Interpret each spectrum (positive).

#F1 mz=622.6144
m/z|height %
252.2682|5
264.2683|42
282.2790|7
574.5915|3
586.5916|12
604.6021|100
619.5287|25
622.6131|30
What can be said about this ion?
ceramide; Cer 18:1;O2/22:0; C40H79NO3; [M+H]+. Retention 8.4 min.

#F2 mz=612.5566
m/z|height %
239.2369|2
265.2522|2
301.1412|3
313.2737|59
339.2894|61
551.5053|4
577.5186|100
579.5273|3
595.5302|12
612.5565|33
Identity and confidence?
diacylglycerol; DG 16:0_18:1; C37H70O5; [M+NH4]+. Double-bond positions are not determined. Retention 7.9 min.

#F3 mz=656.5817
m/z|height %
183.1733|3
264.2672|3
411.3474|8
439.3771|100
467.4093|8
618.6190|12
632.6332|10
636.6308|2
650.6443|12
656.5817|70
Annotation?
[M+NH4]+ of TG 36:0, C39H74O6 (rule-based lipid annotation). Retention 8.6 min.

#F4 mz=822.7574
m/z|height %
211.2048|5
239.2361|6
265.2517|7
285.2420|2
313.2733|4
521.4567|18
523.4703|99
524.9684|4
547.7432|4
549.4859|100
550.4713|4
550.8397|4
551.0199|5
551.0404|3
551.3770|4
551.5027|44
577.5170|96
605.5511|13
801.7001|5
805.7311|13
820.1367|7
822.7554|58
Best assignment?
Level 3: TG 48:1 | C51H96O6 | [M+NH4]+. Sum composition; the individual chains are not resolved. Retention 10.3 min.

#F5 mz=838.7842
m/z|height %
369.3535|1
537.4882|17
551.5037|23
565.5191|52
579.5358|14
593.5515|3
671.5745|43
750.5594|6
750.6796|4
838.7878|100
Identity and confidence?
Lipid: TG 49:0 (C52H100O6, [M+NH4]+). Sum composition; the individual chains are not resolved. Retention 10.7 min.

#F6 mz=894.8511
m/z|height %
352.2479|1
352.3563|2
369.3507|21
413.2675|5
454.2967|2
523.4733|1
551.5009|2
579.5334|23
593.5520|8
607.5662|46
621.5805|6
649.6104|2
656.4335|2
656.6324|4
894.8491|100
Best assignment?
Lipid: TG 53:0 (C56H108O6, [M+NH4]+). Retention 11.1 min.

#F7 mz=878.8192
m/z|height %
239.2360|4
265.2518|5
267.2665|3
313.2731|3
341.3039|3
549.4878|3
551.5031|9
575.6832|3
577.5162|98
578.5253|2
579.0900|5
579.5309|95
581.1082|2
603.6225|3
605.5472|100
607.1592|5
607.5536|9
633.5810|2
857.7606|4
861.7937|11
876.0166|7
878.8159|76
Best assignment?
Lipid: TG 52:1 (C55H104O6, [M+NH4]+). Sum composition; the individual chains are not resolved. Retention 10.8 min.

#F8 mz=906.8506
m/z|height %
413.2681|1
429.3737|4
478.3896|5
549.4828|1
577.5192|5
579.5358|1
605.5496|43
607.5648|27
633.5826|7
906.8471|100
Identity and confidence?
Level 3: TG 54:1 | C57H108O6 | [M+NH4]+. Sum composition; the individual chains are not resolved. Retention 11.0 min.

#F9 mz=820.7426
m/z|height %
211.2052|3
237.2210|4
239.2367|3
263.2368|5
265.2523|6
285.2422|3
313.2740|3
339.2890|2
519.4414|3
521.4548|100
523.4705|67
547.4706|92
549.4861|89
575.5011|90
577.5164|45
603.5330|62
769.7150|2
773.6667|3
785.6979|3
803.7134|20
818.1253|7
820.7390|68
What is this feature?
Level 3: TG 48:2 | C51H94O6 | [M+NH4]+. Sum composition; the individual chains are not resolved. Retention 10.0 min.

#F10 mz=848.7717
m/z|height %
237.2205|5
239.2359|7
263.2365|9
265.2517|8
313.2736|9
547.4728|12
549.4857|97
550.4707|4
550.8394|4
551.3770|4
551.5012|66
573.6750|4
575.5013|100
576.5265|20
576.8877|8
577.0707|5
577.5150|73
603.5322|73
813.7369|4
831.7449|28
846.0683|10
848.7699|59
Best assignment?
Level 3: TG 50:2 | C53H98O6 | [M+NH4]+. Retention 10.3 min.

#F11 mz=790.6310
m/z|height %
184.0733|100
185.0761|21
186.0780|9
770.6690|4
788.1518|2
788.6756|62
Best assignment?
Level 3: PC 36:0 | C44H88NO8P | [M+H]+. Sum composition; the individual chains are not resolved. Retention 7.6 min.

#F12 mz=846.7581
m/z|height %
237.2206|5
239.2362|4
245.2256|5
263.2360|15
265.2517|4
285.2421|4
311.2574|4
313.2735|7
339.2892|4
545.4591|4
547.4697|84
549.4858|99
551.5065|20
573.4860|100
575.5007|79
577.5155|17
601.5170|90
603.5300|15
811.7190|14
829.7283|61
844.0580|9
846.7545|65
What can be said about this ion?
Lipid: TG 50:3 (C53H96O6, [M+NH4]+). Retention 10.1 min.

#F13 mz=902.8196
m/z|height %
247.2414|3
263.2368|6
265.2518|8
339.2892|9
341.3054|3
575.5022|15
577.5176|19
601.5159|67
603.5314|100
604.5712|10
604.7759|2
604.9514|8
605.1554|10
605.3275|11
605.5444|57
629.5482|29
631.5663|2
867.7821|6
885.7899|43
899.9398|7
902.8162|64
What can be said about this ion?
Lipid: TG 54:3 (C57H104O6, [M+NH4]+). Retention 10.6 min.

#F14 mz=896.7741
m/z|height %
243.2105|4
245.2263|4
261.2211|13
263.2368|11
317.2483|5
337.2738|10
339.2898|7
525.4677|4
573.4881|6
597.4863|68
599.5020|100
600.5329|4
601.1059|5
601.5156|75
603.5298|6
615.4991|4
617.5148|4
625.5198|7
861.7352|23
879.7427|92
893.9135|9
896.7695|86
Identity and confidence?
triacylglycerol; TG 54:6; C57H98O6; [M+NH4]+. Only the total of carbons and double bonds is known. Retention 10.0 min.

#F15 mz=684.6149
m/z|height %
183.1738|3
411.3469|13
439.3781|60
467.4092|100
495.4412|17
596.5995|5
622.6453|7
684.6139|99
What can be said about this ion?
Lipid: TG 38:0 (C41H78O6, [M+NH4]+). Sum composition; the individual chains are not resolved. Retention 9.0 min.

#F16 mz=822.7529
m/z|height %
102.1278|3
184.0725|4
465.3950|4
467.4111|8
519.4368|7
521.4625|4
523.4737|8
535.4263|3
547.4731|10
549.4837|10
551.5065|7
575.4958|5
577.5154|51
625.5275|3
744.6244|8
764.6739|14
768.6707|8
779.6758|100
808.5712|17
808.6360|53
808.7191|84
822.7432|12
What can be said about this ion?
[M+NH4]+ of TG 48:1, C51H96O6 (rule-based lipid annotation). Only the total of carbons and double bonds is known. Retention 9.5 min.

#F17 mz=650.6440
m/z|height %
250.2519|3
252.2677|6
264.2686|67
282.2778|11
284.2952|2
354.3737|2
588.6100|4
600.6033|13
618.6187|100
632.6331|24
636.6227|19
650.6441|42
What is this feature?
Cer 18:1;O2/24:0, C42H83NO3, [M+H]+; ceramide by its class-specific fragments. Retention 8.6 min.

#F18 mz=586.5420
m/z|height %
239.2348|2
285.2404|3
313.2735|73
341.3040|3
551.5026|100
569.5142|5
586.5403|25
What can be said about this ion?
Head-group and chain ions give diacylglycerol: DG 16:0_16:0, C35H68O5, [M+NH4]+. Retention 7.8 min.

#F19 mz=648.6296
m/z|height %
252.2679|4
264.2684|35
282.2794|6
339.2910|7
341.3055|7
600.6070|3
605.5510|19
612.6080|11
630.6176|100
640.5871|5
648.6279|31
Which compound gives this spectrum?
[M+H]+ of Cer 18:1;O2/24:1, C42H81NO3 (rule-based lipid annotation). Double-bond positions are not determined. Retention 8.4 min.

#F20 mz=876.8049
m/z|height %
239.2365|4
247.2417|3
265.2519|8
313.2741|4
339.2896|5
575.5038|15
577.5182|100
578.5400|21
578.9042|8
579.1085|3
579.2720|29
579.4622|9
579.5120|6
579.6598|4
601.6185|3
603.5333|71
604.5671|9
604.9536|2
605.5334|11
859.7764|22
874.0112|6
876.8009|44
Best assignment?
[M+NH4]+ of TG 52:2, C55H102O6 (rule-based lipid annotation). Retention 10.5 min.

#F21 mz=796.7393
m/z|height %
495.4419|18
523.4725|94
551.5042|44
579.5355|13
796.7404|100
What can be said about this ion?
Lipid: TG 46:0 (C49H94O6, [M+NH4]+). Retention 10.3 min.

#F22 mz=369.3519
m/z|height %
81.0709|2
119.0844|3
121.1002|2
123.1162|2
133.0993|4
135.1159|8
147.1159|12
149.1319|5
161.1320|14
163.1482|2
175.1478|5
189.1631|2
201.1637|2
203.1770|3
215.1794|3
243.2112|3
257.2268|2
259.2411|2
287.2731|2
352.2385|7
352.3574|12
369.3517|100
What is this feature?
Ion formula C27H45+; adduct and structure open. Class: Steroids and steroid derivatives. (p = 1.00). Retention 8.7 min.

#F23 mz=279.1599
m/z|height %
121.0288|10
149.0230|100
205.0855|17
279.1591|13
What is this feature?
Ion C16H23O4+, likely [M+H]+ of C16H22O4; structure open. Class: Benzene and substituted derivatives. (p = 0.97). Retention 8.0 min.
Chance of each structure for C16H22O4 [M+H]+: Octyl hydrogen phthalate, CCCCCCCCOC(=O)c1ccccc1C(=O)O 0.46; Dibutyl phthalate, CCCCOC(=O)c1ccccc1C(=O)OCCCC 0.10; Butyl isobutyl phthalate, CCCCOC(=O)c1ccccc1C(=O)OCC(C)C 0.04; Diisobutyl phthalate, CC(C)COC(=O)c1ccccc1C(=O)OCC(C)C 0.03; none of these 0.37

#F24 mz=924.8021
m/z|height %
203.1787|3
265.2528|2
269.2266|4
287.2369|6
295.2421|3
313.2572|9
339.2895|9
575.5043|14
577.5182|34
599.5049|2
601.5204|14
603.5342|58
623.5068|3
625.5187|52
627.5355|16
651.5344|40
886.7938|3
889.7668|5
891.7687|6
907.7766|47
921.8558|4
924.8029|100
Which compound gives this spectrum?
Lipid: TG 56:6 (C59H102O6, [M+NH4]+). Sum composition; the individual chains are not resolved. Retention 10.3 min.

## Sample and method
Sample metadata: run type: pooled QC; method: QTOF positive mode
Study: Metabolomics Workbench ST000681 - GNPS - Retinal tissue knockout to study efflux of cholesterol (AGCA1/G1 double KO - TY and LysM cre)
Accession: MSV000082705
